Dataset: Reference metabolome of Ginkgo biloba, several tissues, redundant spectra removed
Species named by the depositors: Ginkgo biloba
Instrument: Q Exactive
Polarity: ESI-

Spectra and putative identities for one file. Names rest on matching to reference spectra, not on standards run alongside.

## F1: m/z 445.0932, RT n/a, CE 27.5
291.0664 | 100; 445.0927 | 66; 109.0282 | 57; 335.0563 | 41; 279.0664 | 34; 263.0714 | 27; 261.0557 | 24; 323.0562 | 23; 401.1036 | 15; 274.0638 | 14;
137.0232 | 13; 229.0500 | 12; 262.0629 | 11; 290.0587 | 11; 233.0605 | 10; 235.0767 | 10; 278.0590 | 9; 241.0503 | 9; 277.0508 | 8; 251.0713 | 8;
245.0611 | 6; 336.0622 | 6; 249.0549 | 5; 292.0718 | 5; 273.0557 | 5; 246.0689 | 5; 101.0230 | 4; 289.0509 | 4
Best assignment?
C25H17O8-; most likely C25H18O8 as [M-H]-. No structure assigned.
Annotated peaks: 445.0927 precursor; 401.1036 C24H17O6-; 335.0563 C19H11O6-; 323.0562 C18H11O6-; 291.0664 C18H11O4-; 290.0587 C18H10O4-•; 279.0664 C17H11O4-; 277.0508 C17H9O4-; 274.0638 C18H10O3-•; 263.0714 C17H11O3-; 262.0629 C17H10O3-•; 261.0557 C17H9O3-; 251.0713 C16H11O3-; 245.0611 C17H9O2-; 241.0503 C14H9O4-; 235.0767 C16H11O2-; 233.0605 C16H9O2-; 229.0500 C13H9O4-

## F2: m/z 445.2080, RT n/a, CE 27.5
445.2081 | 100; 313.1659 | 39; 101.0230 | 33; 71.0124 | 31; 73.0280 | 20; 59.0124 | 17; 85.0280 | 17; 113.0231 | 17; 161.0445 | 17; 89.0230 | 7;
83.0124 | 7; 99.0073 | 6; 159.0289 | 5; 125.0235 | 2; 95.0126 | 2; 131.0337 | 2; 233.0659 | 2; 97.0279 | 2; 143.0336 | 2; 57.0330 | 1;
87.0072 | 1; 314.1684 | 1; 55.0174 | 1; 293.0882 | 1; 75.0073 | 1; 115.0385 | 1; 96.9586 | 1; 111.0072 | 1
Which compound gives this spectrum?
C21H34O10, [M-H]-, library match (level 2). SMILES O1C(COC2OCC(O)(CO)C2O)C(O)C(O)C(O)C1OCC1=CCC2CC1C2(C)C Regioisomers cannot be ruled out by MS2. Compound class: Lipids and lipid-like molecules / Prenol lipids.
Annotated peaks: 445.2081 precursor; 313.1659 C16H25O6-; 293.0882 C11H17O9-

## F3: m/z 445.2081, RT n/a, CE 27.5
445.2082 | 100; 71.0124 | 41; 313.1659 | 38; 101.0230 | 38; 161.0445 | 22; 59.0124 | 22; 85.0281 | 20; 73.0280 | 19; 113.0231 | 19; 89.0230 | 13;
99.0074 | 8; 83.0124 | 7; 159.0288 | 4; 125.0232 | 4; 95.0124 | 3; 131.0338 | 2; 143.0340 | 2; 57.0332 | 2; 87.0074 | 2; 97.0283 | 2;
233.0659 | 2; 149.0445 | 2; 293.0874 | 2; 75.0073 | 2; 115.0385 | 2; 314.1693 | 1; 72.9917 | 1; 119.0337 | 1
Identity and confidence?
[M-H]- of C21H34O10; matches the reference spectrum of CC1(C)C2CC=C(COC3OC(COC4OCC(O)(CO)C4O)C(O)C(O)C3O)C1C2. Isomers are not excluded.
Annotated peaks: 445.2082 precursor; 313.1659 C16H25O6-; 293.0874 C11H17O9-

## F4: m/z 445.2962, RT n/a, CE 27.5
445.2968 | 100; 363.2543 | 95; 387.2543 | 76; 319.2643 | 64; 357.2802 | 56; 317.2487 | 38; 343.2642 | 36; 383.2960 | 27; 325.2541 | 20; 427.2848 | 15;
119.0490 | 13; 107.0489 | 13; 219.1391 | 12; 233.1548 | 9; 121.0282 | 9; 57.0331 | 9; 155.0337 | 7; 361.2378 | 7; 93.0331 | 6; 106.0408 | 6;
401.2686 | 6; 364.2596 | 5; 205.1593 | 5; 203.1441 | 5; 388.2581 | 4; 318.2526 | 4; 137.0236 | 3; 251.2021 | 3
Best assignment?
C27H41O5-; most likely C27H42O5 as [M-H]-. No structure assigned.
Annotated peaks: 445.2968 precursor; 427.2848 C27H39O4-; 387.2543 C24H35O4-; 383.2960 C26H39O2-; 363.2543 C22H35O4-; 361.2378 C22H33O4-; 357.2802 C24H37O2-; 343.2642 C23H35O2-; 325.2541 C23H33O-; 319.2643 C21H35O2-; 317.2487 C21H33O2-; 233.1548 C15H21O2-; 219.1391 C14H19O2-; 205.1593 C14H21O-; 203.1441 C14H19O-

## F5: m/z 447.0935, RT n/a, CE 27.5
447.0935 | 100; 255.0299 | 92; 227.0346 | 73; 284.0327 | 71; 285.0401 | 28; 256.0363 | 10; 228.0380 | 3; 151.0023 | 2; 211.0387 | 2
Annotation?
Level 2: Kaempferol-3-O-glucoside | C21H20O11 | [M-H]- | c1(-c2oc3cc(O)cc(O)c3c(=O)c2OC2OC(CO)C(O)C(O)C2O)ccc(O)cc1 Regioisomers cannot be ruled out by MS2. Compound class: Phenylpropanoids and polyketides / Flavonoids.
Annotated peaks: 447.0935 precursor; 285.0401 C15H9O6-; 284.0327 C15H8O6-•; 227.0346 C13H7O4-

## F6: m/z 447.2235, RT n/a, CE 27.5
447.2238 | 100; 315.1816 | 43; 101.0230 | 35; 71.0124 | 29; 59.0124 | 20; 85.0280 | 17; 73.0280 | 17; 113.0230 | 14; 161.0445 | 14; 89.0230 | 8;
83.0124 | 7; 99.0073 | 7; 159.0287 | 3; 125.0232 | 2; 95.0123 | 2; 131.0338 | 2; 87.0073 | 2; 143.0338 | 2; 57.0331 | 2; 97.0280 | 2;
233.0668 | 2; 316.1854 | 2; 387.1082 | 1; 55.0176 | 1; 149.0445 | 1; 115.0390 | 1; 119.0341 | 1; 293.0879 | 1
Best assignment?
[M-H]- of C21H36O10; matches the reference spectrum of CC1(C)C2CCC(COC3OC(COC4OCC(O)(CO)C4O)C(O)C(O)C3O)C1C2. Isomers are not excluded. Compound class: Lipids and lipid-like molecules > Prenol lipids.
Annotated peaks: 447.2238 precursor; 315.1816 C16H27O6-

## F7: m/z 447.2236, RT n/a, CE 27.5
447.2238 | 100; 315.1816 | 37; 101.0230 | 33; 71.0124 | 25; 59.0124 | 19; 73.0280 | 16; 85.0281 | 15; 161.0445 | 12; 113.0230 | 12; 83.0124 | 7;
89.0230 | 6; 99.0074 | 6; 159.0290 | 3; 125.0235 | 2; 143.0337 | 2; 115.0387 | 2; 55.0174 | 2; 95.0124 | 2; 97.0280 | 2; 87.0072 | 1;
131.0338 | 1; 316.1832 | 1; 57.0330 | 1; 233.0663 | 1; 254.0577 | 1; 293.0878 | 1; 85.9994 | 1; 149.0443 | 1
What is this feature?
C21H36O10, [M-H]-, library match (level 2). SMILES CC1(C)C2CCC(COC3OC(COC4OCC(O)(CO)C4O)C(O)C(O)C3O)C1C2 Regioisomers cannot be ruled out by MS2.
Annotated peaks: 447.2238 precursor; 315.1816 C16H27O6-

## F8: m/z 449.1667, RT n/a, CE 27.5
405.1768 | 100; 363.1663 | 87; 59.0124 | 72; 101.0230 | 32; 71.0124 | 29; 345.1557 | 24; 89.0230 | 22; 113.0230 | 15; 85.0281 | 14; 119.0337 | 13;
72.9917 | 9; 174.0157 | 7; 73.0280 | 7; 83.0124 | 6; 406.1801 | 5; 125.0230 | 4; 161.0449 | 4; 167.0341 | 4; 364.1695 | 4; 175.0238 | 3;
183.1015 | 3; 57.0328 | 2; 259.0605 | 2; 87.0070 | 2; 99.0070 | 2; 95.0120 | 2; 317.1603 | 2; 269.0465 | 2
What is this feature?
C19H29O12-; most likely C19H30O12 as [M-H]-. No structure assigned.
Annotated peaks: 405.1768 C18H29O10-; 363.1663 C16H27O9-; 345.1557 C16H25O8-
